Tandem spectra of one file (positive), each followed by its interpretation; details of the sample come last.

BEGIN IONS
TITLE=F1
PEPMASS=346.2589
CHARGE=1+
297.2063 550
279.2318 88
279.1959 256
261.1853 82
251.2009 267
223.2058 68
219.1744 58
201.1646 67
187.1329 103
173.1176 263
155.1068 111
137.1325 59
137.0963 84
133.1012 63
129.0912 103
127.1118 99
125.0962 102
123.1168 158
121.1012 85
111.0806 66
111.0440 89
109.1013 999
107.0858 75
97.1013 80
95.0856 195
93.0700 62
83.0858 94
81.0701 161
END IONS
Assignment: Composition C18H36NO5+; not identified further. (p = 0.99). Eluted at 9.7 min.
Annotated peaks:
m/z 297.2063 C17H29O4+ (loss of CH7NO)
m/z 279.1959 C17H27O3+ (loss of CH9NO2)
m/z 261.1853 C17H25O2+ (loss of CH11NO3)
m/z 251.2009 C16H27O2+ (loss of C2H9NO3)
m/z 223.2058 C15H27O+
m/z 219.1744 C15H23O+
m/z 201.1646 C15H21+
m/z 187.1329 C10H19O3+
m/z 173.1176 C9H17O3+
m/z 155.1068 C9H15O2+
m/z 137.1325 C10H17+
m/z 137.0963 C9H13O+
m/z 133.1012 C10H13+
m/z 129.0912 C7H13O2+
m/z 127.1118 C8H15O+
m/z 125.0962 C8H13O+
m/z 123.1168 C9H15+
m/z 121.1012 C9H13+
m/z 111.0806 C7H11O+
m/z 111.0440 C6H7O2+
m/z 109.1013 C8H13+
m/z 107.0858 C8H11+
m/z 97.1013 C7H13+
m/z 95.0856 C7H11+
m/z 93.0700 C7H9+
m/z 83.0858 C6H11+
m/z 81.0701 C6H9+

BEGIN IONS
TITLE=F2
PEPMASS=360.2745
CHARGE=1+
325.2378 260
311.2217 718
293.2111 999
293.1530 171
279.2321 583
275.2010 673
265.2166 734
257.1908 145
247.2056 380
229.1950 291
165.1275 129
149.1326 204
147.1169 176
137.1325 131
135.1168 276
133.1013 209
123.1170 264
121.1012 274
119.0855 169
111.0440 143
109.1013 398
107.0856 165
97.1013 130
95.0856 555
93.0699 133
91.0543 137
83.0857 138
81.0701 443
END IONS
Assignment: C19H38NO5+; most likely C19H34O5 as [M+NH4]+. No structure assigned. (p = 0.96). Eluted at 9.7 min.
Annotated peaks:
m/z 325.2378 C19H33O4+ (loss of H2O + NH3)
m/z 311.2217 C18H31O4+ (loss of CH7NO)
m/z 293.2111 C18H29O3+ (loss of CH9NO2)
m/z 279.2321 C18H31O2+ (loss of CH7NO3)
m/z 275.2010 C18H27O2+ (loss of CH11NO3)
m/z 265.2166 C17H29O2+ (loss of C2H9NO3)
m/z 257.1908 C18H25O+
m/z 247.2056 C17H27O+
m/z 229.1950 C17H25+
m/z 165.1275 C11H17O+
m/z 149.1326 C11H17+
m/z 147.1169 C11H15+
m/z 137.1325 C10H17+
m/z 135.1168 C10H15+
m/z 133.1013 C10H13+
m/z 123.1170 C9H15+
m/z 121.1012 C9H13+
m/z 119.0855 C9H11+
m/z 111.0440 C6H7O2+
m/z 109.1013 C8H13+
m/z 107.0856 C8H11+
m/z 97.1013 C7H13+
m/z 95.0856 C7H11+
m/z 93.0699 C7H9+
m/z 91.0543 C7H7+
m/z 83.0857 C6H11+
m/z 81.0701 C6H9+

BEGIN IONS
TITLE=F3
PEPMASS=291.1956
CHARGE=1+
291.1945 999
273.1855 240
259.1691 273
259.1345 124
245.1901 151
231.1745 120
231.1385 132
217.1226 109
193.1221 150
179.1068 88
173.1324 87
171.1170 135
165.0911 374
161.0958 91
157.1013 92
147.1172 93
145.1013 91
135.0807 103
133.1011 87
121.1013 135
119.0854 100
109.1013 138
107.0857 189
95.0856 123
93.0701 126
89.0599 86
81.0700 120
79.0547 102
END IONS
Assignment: Composition C18H27O3+; not identified further. (p = 0.99). Eluted at 9.7 min.
Annotated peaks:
m/z 291.1945 precursor
m/z 273.1855 C18H25O2+ (loss of H2O)
m/z 259.1691 C17H23O2+ (loss of CH4O)
m/z 245.1901 C17H25O+ (loss of CH2O2)
m/z 231.1745 C16H23O+ (loss of C2H4O2)
m/z 231.1385 C15H19O2+ (loss of C3H8O)
m/z 217.1226 C14H17O2+ (loss of C4H10O)
m/z 193.1221 C12H17O2+ (loss of C6H10O)
m/z 179.1068 C11H15O2+
m/z 173.1324 C13H17+
m/z 171.1170 C13H15+
m/z 165.0911 C10H13O2+
m/z 161.0958 C11H13O+
m/z 157.1013 C12H13+
m/z 147.1172 C11H15+
m/z 145.1013 C11H13+
m/z 135.0807 C9H11O+
m/z 133.1011 C10H13+
m/z 121.1013 C9H13+
m/z 119.0854 C9H11+
m/z 109.1013 C8H13+
m/z 107.0857 C8H11+
m/z 95.0856 C7H11+
m/z 93.0701 C7H9+
m/z 81.0700 C6H9+
m/z 79.0547 C6H7+

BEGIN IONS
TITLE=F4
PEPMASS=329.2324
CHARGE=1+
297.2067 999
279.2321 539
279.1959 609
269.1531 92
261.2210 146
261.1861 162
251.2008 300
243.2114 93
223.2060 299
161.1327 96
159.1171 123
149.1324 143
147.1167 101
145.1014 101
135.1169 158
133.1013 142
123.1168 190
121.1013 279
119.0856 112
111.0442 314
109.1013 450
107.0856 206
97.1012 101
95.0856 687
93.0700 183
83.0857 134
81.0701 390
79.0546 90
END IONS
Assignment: C18H33O5+; most likely C18H32O5 as [M+H]+. No structure assigned. (p = 0.96). Eluted at 9.7 min.
Annotated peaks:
m/z 297.2067 C17H29O4+ (loss of CH4O)
m/z 279.1959 C17H27O3+ (loss of CH6O2)
m/z 261.1861 C17H25O2+ (loss of CH8O3)
m/z 251.2008 C16H27O2+ (loss of C2H6O3)
m/z 223.2060 C15H27O+
m/z 161.1327 C12H17+
m/z 159.1171 C12H15+
m/z 149.1324 C11H17+
m/z 147.1167 C11H15+
m/z 145.1014 C11H13+
m/z 135.1169 C10H15+
m/z 133.1013 C10H13+
m/z 123.1168 C9H15+
m/z 121.1013 C9H13+
m/z 119.0856 C9H11+
m/z 111.0442 C6H7O2+
m/z 109.1013 C8H13+
m/z 107.0856 C8H11+
m/z 97.1012 C7H13+
m/z 95.0856 C7H11+
m/z 93.0700 C7H9+
m/z 83.0857 C6H11+
m/z 81.0701 C6H9+
m/z 79.0546 C6H7+

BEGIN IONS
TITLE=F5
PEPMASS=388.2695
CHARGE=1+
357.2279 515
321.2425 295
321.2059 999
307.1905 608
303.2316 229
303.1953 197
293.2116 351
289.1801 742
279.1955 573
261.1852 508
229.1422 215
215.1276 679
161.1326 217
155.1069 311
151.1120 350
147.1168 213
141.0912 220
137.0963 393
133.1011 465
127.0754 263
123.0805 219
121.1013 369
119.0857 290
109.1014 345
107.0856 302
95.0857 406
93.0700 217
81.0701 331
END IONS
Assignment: C20H38NO6+; most likely C20H34O6 as [M+NH4]+. No structure assigned. (p = 0.91). Eluted at 9.7 min.
Annotated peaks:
m/z 357.2279 C19H33O6+ (loss of CH5N)
m/z 321.2059 C19H29O4+ (loss of CH9NO2)
m/z 307.1905 C18H27O4+ (loss of C2H11NO2)
m/z 303.1953 C19H27O3+ (loss of CH11NO3)
m/z 293.2116 C18H29O3+ (loss of C2H9NO3)
m/z 289.1801 C18H25O3+ (loss of C2H13NO3)
m/z 279.1955 C17H27O3+
m/z 261.1852 C17H25O2+
m/z 215.1276 C11H19O4+
m/z 161.1326 C12H17+
m/z 155.1069 C9H15O2+
m/z 151.1120 C10H15O+
m/z 147.1168 C11H15+
m/z 141.0912 C8H13O2+
m/z 137.0963 C9H13O+
m/z 133.1011 C10H13+
m/z 127.0754 C7H11O2+
m/z 123.0805 C8H11O+
m/z 121.1013 C9H13+
m/z 119.0857 C9H11+
m/z 109.1014 C8H13+
m/z 107.0856 C8H11+
m/z 95.0857 C7H11+
m/z 93.0700 C7H9+
m/z 81.0701 C6H9+

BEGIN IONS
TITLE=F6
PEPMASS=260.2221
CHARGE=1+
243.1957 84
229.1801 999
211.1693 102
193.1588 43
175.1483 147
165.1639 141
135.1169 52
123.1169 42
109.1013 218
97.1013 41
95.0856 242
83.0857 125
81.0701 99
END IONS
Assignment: C14H30NO3+; most likely C14H26O3 as [M+NH4]+. No structure assigned. Class: Fatty Acyls. (p = 0.99). Eluted at 9.8 min.
Annotated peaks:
m/z 243.1957 C14H27O3+ (loss of NH3)
m/z 229.1801 C13H25O3+ (loss of CH5N)
m/z 211.1693 C13H23O2+ (loss of CH7NO)
m/z 193.1588 C13H21O+ (loss of CH9NO2)
m/z 175.1483 C13H19+ (loss of CH11NO3)
m/z 165.1639 C12H21+ (loss of C2H9NO3)
m/z 135.1169 C10H15+
m/z 123.1169 C9H15+
m/z 109.1013 C8H13+
m/z 97.1013 C7H13+
m/z 95.0856 C7H11+
m/z 83.0857 C6H11+
m/z 81.0701 C6H9+

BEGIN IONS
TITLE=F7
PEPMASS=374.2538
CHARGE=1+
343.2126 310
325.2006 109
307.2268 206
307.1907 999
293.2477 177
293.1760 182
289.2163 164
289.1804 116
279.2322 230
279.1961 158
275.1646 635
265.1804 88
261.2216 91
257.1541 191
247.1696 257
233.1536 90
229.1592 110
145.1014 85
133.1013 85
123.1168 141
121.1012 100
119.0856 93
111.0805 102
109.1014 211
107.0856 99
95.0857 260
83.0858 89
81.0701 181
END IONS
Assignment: C19H36NO6+; most likely C19H32O6 as [M+NH4]+. No structure assigned. (p = 0.98). Eluted at 9.8 min.
Annotated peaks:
m/z 343.2126 C18H31O6+ (loss of CH5N)
m/z 325.2006 C18H29O5+ (loss of CH7NO)
m/z 307.1907 C18H27O4+ (loss of CH9NO2)
m/z 293.1760 C17H25O4+ (loss of C2H11NO2)
m/z 289.1804 C18H25O3+ (loss of CH11NO3)
m/z 279.2322 C18H31O2+ (loss of CH5NO4)
m/z 279.1961 C17H27O3+ (loss of C2H9NO3)
m/z 275.1646 C17H23O3+ (loss of C2H13NO3)
m/z 265.1804 C16H25O3+
m/z 261.2216 C18H29O+
m/z 257.1541 C17H21O2+
m/z 247.1696 C16H23O2+
m/z 229.1592 C16H21O+
m/z 145.1014 C11H13+
m/z 133.1013 C10H13+
m/z 123.1168 C9H15+
m/z 121.1012 C9H13+
m/z 119.0856 C9H11+
m/z 111.0805 C7H11O+
m/z 109.1014 C8H13+
m/z 107.0856 C8H11+
m/z 95.0857 C7H11+
m/z 83.0858 C6H11+
m/z 81.0701 C6H9+

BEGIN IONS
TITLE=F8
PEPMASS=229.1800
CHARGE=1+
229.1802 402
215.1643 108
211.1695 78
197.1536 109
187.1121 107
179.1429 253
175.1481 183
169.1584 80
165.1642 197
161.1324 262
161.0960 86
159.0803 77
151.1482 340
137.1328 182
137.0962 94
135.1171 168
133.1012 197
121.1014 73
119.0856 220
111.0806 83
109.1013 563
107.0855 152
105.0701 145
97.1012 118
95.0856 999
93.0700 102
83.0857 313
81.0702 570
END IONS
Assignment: Composition C13H25O3+; not identified further. (p = 1.00) May be an in-source fragment of F6. Eluted at 9.8 min.
Annotated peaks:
m/z 229.1802 precursor
m/z 215.1643 C12H23O3+ (loss of CH2)
m/z 211.1695 C13H23O2+ (loss of H2O)
m/z 197.1536 C12H21O2+ (loss of CH4O)
m/z 179.1429 C12H19O+ (loss of CH6O2)
m/z 175.1481 C13H19+ (loss of 3 H2O)
m/z 169.1584 C11H21O+ (loss of C2H4O2)
m/z 165.1642 C12H21+ (loss of CH2O2 + H2O)
m/z 161.1324 C12H17+ (loss of CH8O3)
m/z 151.1482 C11H19+ (loss of C2H6O3)
m/z 137.1328 C10H17+ (loss of C3H8O3)
m/z 135.1171 C10H15+ (loss of C3H10O3)
m/z 133.1012 C10H13+ (loss of C3H12O3)
m/z 121.1014 C9H13+
m/z 119.0856 C9H11+
m/z 111.0806 C7H11O+
m/z 109.1013 C8H13+
m/z 107.0855 C8H11+
m/z 105.0701 C8H9+
m/z 97.1012 C7H13+
m/z 95.0856 C7H11+
m/z 93.0700 C7H9+
m/z 83.0857 C6H11+
m/z 81.0702 C6H9+

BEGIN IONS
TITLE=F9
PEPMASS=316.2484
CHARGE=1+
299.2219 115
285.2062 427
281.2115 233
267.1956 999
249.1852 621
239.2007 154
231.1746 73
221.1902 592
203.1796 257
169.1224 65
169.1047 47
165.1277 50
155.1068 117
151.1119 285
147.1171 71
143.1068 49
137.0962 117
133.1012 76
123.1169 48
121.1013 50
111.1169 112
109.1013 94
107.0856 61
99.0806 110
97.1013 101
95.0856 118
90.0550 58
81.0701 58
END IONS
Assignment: Composition C17H34NO4+; not identified further. (p = 1.00). Eluted at 9.8 min.
Annotated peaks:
m/z 299.2219 C17H31O4+ (loss of NH3)
m/z 285.2062 C16H29O4+ (loss of CH5N)
m/z 281.2115 C17H29O3+ (loss of H2O + NH3)
m/z 267.1956 C16H27O3+ (loss of CH7NO)
m/z 249.1852 C16H25O2+ (loss of CH9NO2)
m/z 239.2007 C15H27O2+ (loss of C2H7NO2)
m/z 231.1746 C16H23O+ (loss of CH11NO3)
m/z 221.1902 C15H25O+ (loss of C2H9NO3)
m/z 203.1796 C15H23+
m/z 169.1224 C10H17O2+
m/z 165.1277 C11H17O+
m/z 155.1068 C9H15O2+
m/z 151.1119 C10H15O+
m/z 147.1171 C11H15+
m/z 143.1068 C8H15O2+
m/z 137.0962 C9H13O+
m/z 133.1012 C10H13+
m/z 123.1169 C9H15+
m/z 121.1013 C9H13+
m/z 111.1169 C8H15+
m/z 109.1013 C8H13+
m/z 107.0856 C8H11+
m/z 99.0806 C6H11O+
m/z 97.1013 C7H13+
m/z 95.0856 C7H11+
m/z 81.0701 C6H9+

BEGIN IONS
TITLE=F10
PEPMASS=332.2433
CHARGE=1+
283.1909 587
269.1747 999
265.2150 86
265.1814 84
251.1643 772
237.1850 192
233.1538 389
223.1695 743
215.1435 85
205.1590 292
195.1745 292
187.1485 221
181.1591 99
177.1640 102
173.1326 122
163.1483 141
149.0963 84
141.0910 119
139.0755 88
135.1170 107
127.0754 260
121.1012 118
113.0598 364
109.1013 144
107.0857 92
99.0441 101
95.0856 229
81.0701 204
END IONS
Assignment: Composition C17H34NO5+; not identified further. (p = 1.00). Eluted at 9.8 min.
Annotated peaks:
m/z 283.1909 C16H27O4+ (loss of CH7NO)
m/z 269.1747 C15H25O4+ (loss of C2H9NO)
m/z 251.1643 C15H23O3+ (loss of C2H11NO2)
m/z 237.1850 C15H25O2+ (loss of C2H9NO3)
m/z 233.1538 C15H21O2+ (loss of C2H13NO3)
m/z 223.1695 C14H23O2+
m/z 215.1435 C15H19O+
m/z 205.1590 C14H21O+
m/z 195.1745 C13H23O+
m/z 187.1485 C14H19+
m/z 181.1591 C12H21O+
m/z 177.1640 C13H21+
m/z 173.1326 C13H17+
m/z 163.1483 C12H19+
m/z 149.0963 C10H13O+
m/z 141.0910 C8H13O2+
m/z 139.0755 C8H11O2+
m/z 135.1170 C10H15+
m/z 127.0754 C7H11O2+
m/z 121.1012 C9H13+
m/z 113.0598 C6H9O2+
m/z 109.1013 C8H13+
m/z 107.0857 C8H11+
m/z 99.0441 C5H7O2+
m/z 95.0856 C7H11+
m/z 81.0701 C6H9+

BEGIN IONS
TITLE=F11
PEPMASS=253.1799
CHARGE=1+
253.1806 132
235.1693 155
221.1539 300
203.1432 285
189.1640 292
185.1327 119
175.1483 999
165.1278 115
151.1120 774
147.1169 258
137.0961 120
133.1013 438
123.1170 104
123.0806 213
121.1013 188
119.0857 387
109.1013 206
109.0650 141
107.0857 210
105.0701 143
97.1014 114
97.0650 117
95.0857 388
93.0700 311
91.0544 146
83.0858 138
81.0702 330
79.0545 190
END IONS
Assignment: Composition C15H25O3+; not identified further. (p = 1.00). Eluted at 9.8 min.
Annotated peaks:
m/z 253.1806 precursor
m/z 235.1693 C15H23O2+ (loss of H2O)
m/z 221.1539 C14H21O2+ (loss of CH4O)
m/z 203.1432 C14H19O+ (loss of CH6O2)
m/z 189.1640 C14H21+ (loss of CH2O2 + H2O)
m/z 185.1327 C14H17+ (loss of CH8O3)
m/z 175.1483 C13H19+ (loss of C2H6O3)
m/z 165.1278 C11H17O+ (loss of C4H8O2)
m/z 151.1120 C10H15O+
m/z 147.1169 C11H15+
m/z 137.0961 C9H13O+
m/z 133.1013 C10H13+
m/z 123.1170 C9H15+
m/z 123.0806 C8H11O+
m/z 121.1013 C9H13+
m/z 119.0857 C9H11+
m/z 109.1013 C8H13+
m/z 109.0650 C7H9O+
m/z 107.0857 C8H11+
m/z 105.0701 C8H9+
m/z 97.1014 C7H13+
m/z 97.0650 C6H9O+
m/z 95.0857 C7H11+
m/z 93.0700 C7H9+
m/z 91.0544 C7H7+
m/z 83.0858 C6H11+
m/z 81.0702 C6H9+
m/z 79.0545 C6H7+

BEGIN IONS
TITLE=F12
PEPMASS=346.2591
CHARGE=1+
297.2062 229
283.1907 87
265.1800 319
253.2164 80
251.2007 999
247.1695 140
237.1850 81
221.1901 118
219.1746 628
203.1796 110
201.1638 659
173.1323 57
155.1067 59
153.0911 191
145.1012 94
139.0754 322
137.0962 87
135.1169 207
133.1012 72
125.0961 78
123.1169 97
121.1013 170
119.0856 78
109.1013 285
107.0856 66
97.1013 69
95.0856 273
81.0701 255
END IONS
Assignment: Composition C18H36NO5+; not identified further. (p = 1.00). Eluted at 9.8 min.
Annotated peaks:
m/z 297.2062 C17H29O4+ (loss of CH7NO)
m/z 283.1907 C16H27O4+ (loss of C2H9NO)
m/z 265.1800 C16H25O3+ (loss of C2H11NO2)
m/z 253.2164 C16H29O2+ (loss of C2H7NO3)
m/z 251.2007 C16H27O2+ (loss of C2H9NO3)
m/z 247.1695 C16H23O2+ (loss of C2H13NO3)
m/z 237.1850 C15H25O2+
m/z 221.1901 C15H25O+
m/z 219.1746 C15H23O+
m/z 203.1796 C15H23+
m/z 201.1638 C15H21+
m/z 173.1323 C13H17+
m/z 155.1067 C9H15O2+
m/z 153.0911 C9H13O2+
m/z 145.1012 C11H13+
m/z 139.0754 C8H11O2+
m/z 137.0962 C9H13O+
m/z 135.1169 C10H15+
m/z 133.1012 C10H13+
m/z 125.0961 C8H13O+
m/z 123.1169 C9H15+
m/z 121.1013 C9H13+
m/z 119.0856 C9H11+
m/z 109.1013 C8H13+
m/z 107.0856 C8H11+
m/z 97.1013 C7H13+
m/z 95.0856 C7H11+
m/z 81.0701 C6H9+

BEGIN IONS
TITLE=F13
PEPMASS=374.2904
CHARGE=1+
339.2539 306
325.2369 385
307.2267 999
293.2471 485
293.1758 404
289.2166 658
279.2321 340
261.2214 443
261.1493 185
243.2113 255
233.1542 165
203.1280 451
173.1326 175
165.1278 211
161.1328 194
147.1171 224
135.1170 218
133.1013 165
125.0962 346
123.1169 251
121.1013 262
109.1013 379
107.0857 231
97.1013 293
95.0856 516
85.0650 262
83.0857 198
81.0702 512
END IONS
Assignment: C20H40NO5+; most likely C20H36O5 as [M+NH4]+. No structure assigned. (p = 0.97). Eluted at 9.8 min.
Annotated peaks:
m/z 339.2539 C20H35O4+ (loss of H2O + NH3)
m/z 325.2369 C19H33O4+ (loss of CH7NO)
m/z 307.2267 C19H31O3+ (loss of CH9NO2)
m/z 293.2471 C19H33O2+ (loss of CH7NO3)
m/z 289.2166 C19H29O2+ (loss of CH11NO3)
m/z 279.2321 C18H31O2+ (loss of C2H9NO3)
m/z 261.2214 C18H29O+
m/z 243.2113 C18H27+
m/z 203.1280 C10H19O4+
m/z 173.1326 C13H17+
m/z 165.1278 C11H17O+
m/z 161.1328 C12H17+
m/z 147.1171 C11H15+
m/z 135.1170 C10H15+
m/z 133.1013 C10H13+
m/z 125.0962 C8H13O+
m/z 123.1169 C9H15+
m/z 121.1013 C9H13+
m/z 109.1013 C8H13+
m/z 107.0857 C8H11+
m/z 97.1013 C7H13+
m/z 95.0856 C7H11+
m/z 85.0650 C5H9O+
m/z 83.0857 C6H11+
m/z 81.0702 C6H9+

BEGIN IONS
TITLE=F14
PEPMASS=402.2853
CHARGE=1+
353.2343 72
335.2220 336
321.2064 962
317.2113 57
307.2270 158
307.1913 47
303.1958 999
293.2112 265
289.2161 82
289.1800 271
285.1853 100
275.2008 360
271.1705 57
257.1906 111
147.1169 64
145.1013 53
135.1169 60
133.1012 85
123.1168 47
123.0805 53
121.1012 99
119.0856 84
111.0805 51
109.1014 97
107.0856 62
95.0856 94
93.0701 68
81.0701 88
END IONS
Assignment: C21H40NO6+; most likely C21H36O6 as [M+NH4]+. No structure assigned. (p = 0.98). Eluted at 9.8 min.
Annotated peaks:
m/z 335.2220 C20H31O4+ (loss of CH9NO2)
m/z 321.2064 C19H29O4+ (loss of C2H11NO2)
m/z 317.2113 C20H29O3+ (loss of CH11NO3)
m/z 307.2270 C19H31O3+ (loss of C2H9NO3)
m/z 307.1913 C18H27O4+ (loss of C3H13NO2)
m/z 303.1958 C19H27O3+ (loss of C2H13NO3)
m/z 293.2112 C18H29O3+
m/z 289.2161 C19H29O2+
m/z 289.1800 C18H25O3+
m/z 285.1853 C19H25O2+
m/z 275.2008 C18H27O2+
m/z 271.1705 C18H23O2+
m/z 257.1906 C18H25O+
m/z 147.1169 C11H15+
m/z 145.1013 C11H13+
m/z 135.1169 C10H15+
m/z 133.1012 C10H13+
m/z 123.1168 C9H15+
m/z 123.0805 C8H11O+
m/z 121.1012 C9H13+
m/z 119.0856 C9H11+
m/z 111.0805 C7H11O+
m/z 109.1014 C8H13+
m/z 107.0856 C8H11+
m/z 95.0856 C7H11+
m/z 93.0701 C7H9+
m/z 81.0701 C6H9+

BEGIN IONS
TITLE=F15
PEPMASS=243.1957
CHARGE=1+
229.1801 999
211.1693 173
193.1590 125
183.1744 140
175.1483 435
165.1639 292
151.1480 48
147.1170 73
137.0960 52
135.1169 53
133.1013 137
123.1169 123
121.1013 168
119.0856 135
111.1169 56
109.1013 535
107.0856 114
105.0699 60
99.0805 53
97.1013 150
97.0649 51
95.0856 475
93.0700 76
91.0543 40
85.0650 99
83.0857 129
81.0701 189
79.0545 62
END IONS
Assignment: Composition C14H27O3+; not identified further. (p = 1.00). Eluted at 9.8 min.
Annotated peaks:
m/z 229.1801 C13H25O3+ (loss of CH2)
m/z 211.1693 C13H23O2+ (loss of CH4O)
m/z 193.1590 C13H21O+ (loss of CH6O2)
m/z 183.1744 C12H23O+ (loss of C2H4O2)
m/z 175.1483 C13H19+ (loss of CH8O3)
m/z 165.1639 C12H21+ (loss of C2H6O3)
m/z 151.1480 C11H19+ (loss of C3H8O3)
m/z 147.1170 C11H15+ (loss of C3H12O3)
m/z 133.1013 C10H13+
m/z 123.1169 C9H15+
m/z 121.1013 C9H13+
m/z 119.0856 C9H11+
m/z 111.1169 C8H15+
m/z 109.1013 C8H13+
m/z 107.0856 C8H11+
m/z 105.0699 C8H9+
m/z 99.0805 C6H11O+
m/z 97.1013 C7H13+
m/z 97.0649 C6H9O+
m/z 95.0856 C7H11+
m/z 93.0700 C7H9+
m/z 91.0543 C7H7+
m/z 85.0650 C5H9O+
m/z 83.0857 C6H11+
m/z 81.0701 C6H9+
m/z 79.0545 C6H7+

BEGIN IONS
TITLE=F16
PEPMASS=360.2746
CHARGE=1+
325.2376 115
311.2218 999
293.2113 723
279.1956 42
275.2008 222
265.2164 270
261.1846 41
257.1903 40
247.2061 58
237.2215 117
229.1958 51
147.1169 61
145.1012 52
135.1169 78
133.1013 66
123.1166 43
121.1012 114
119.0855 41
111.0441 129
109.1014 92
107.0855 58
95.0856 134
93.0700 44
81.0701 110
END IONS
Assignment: Composition C19H38NO5+; not identified further. (p = 1.00). Eluted at 9.9 min.
Annotated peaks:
m/z 325.2376 C19H33O4+ (loss of H2O + NH3)
m/z 311.2218 C18H31O4+ (loss of CH7NO)
m/z 293.2113 C18H29O3+ (loss of CH9NO2)
m/z 279.1956 C17H27O3+ (loss of C2H11NO2)
m/z 275.2008 C18H27O2+ (loss of CH11NO3)
m/z 265.2164 C17H29O2+ (loss of C2H9NO3)
m/z 261.1846 C17H25O2+ (loss of C2H13NO3)
m/z 257.1903 C18H25O+
m/z 247.2061 C17H27O+
m/z 237.2215 C16H29O+
m/z 229.1958 C17H25+
m/z 147.1169 C11H15+
m/z 145.1012 C11H13+
m/z 135.1169 C10H15+
m/z 133.1013 C10H13+
m/z 123.1166 C9H15+
m/z 121.1012 C9H13+
m/z 119.0855 C9H11+
m/z 111.0441 C6H7O2+
m/z 109.1014 C8H13+
m/z 107.0855 C8H11+
m/z 95.0856 C7H11+
m/z 93.0700 C7H9+
m/z 81.0701 C6H9+

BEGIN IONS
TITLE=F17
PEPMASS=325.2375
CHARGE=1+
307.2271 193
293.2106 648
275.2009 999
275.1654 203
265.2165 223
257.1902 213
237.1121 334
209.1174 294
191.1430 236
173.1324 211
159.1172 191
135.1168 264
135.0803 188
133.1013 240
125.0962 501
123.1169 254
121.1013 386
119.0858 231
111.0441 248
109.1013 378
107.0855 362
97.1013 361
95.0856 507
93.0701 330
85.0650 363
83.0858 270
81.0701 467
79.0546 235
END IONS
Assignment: Composition C19H33O4+; not identified further. (p = 1.00). Eluted at 9.9 min.
Annotated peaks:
m/z 307.2271 C19H31O3+ (loss of H2O)
m/z 293.2106 C18H29O3+ (loss of CH4O)
m/z 275.2009 C18H27O2+ (loss of CH6O2)
m/z 265.2165 C17H29O2+ (loss of C2H4O2)
m/z 257.1902 C18H25O+ (loss of CH8O3)
m/z 209.1174 C12H17O3+
m/z 191.1430 C13H19O+
m/z 173.1324 C13H17+
m/z 159.1172 C12H15+
m/z 135.1168 C10H15+
m/z 135.0803 C9H11O+
m/z 133.1013 C10H13+
m/z 125.0962 C8H13O+
m/z 123.1169 C9H15+
m/z 121.1013 C9H13+
m/z 119.0858 C9H11+
m/z 111.0441 C6H7O2+
m/z 109.1013 C8H13+
m/z 107.0855 C8H11+
m/z 97.1013 C7H13+
m/z 95.0856 C7H11+
m/z 93.0701 C7H9+
m/z 85.0650 C5H9O+
m/z 83.0858 C6H11+
m/z 81.0701 C6H9+
m/z 79.0546 C6H7+

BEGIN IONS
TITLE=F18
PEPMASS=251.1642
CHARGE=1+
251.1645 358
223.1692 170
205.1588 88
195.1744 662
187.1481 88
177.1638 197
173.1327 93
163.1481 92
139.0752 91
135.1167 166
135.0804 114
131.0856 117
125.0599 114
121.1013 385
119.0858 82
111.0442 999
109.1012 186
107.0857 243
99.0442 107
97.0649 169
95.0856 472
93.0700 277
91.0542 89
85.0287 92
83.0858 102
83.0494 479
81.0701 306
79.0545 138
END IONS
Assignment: Composition C15H23O3+; not identified further. (p = 1.00). Eluted at 9.9 min.
Annotated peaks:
m/z 251.1645 precursor
m/z 223.1692 C14H23O2+ (loss of CO)
m/z 205.1588 C14H21O+ (loss of CH2O2)
m/z 195.1744 C13H23O+ (loss of C2O2)
m/z 187.1481 C14H19+ (loss of CH2O2 + H2O)
m/z 177.1638 C13H21+ (loss of C2H2O3)
m/z 173.1327 C13H17+ (loss of C2H6O3)
m/z 163.1481 C12H19+ (loss of C3H4O3)
m/z 139.0752 C8H11O2+
m/z 135.1167 C10H15+
m/z 135.0804 C9H11O+
m/z 131.0856 C10H11+
m/z 125.0599 C7H9O2+
m/z 121.1013 C9H13+
m/z 119.0858 C9H11+
m/z 111.0442 C6H7O2+
m/z 109.1012 C8H13+
m/z 107.0857 C8H11+
m/z 99.0442 C5H7O2+
m/z 97.0649 C6H9O+
m/z 95.0856 C7H11+
m/z 93.0700 C7H9+
m/z 91.0542 C7H7+
m/z 85.0287 C4H5O2+
m/z 83.0858 C6H11+
m/z 83.0494 C5H7O+
m/z 81.0701 C6H9+
m/z 79.0545 C6H7+

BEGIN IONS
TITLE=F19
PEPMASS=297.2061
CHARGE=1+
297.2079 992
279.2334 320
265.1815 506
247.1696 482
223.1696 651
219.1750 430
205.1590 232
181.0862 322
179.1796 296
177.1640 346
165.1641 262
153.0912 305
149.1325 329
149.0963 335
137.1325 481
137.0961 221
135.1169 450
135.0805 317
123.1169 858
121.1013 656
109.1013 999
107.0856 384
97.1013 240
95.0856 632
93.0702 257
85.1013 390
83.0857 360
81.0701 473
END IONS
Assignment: Ion formula probably C17H29O4+. (p = 0.88). Eluted at 9.9 min.
Annotated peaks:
m/z 297.2079 precursor
m/z 247.1696 C16H23O2+ (loss of CH6O2)
m/z 223.1696 C14H23O2+ (loss of C3H6O2)
m/z 219.1750 C15H23O+ (loss of C2H6O3)
m/z 205.1590 C14H21O+ (loss of C3H8O3)
m/z 181.0862 C10H13O3+
m/z 179.1796 C13H23+
m/z 177.1640 C13H21+
m/z 165.1641 C12H21+
m/z 153.0912 C9H13O2+
m/z 149.1325 C11H17+
m/z 149.0963 C10H13O+
m/z 137.1325 C10H17+
m/z 137.0961 C9H13O+
m/z 135.1169 C10H15+
m/z 135.0805 C9H11O+
m/z 123.1169 C9H15+
m/z 121.1013 C9H13+
m/z 109.1013 C8H13+
m/z 107.0856 C8H11+
m/z 97.1013 C7H13+
m/z 95.0856 C7H11+
m/z 93.0702 C7H9+
m/z 85.1013 C6H13+
m/z 83.0857 C6H11+
m/z 81.0701 C6H9+

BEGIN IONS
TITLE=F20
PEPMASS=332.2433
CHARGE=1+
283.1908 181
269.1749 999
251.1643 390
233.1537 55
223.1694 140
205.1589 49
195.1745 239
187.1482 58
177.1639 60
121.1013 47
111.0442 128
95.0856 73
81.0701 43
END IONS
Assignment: Composition C17H34NO5+; not identified further. (p = 1.00). Eluted at 9.9 min.
Annotated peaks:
m/z 283.1908 C16H27O4+ (loss of CH7NO)
m/z 269.1749 C15H25O4+ (loss of C2H9NO)
m/z 251.1643 C15H23O3+ (loss of C2H11NO2)
m/z 233.1537 C15H21O2+ (loss of C2H13NO3)
m/z 223.1694 C14H23O2+
m/z 205.1589 C14H21O+
m/z 195.1745 C13H23O+
m/z 187.1482 C14H19+
m/z 177.1639 C13H21+
m/z 121.1013 C9H13+
m/z 111.0442 C6H7O2+
m/z 95.0856 C7H11+
m/z 81.0701 C6H9+

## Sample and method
Acquired on: Q Exactive
Preparation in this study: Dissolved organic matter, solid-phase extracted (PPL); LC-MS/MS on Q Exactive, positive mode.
Sample: material: dissolved organic matter; method: Q Exactive, positive mode, MS2
Title: DOM Interlab-LCMS Lab1
Tags: DOM, Interlab compariso
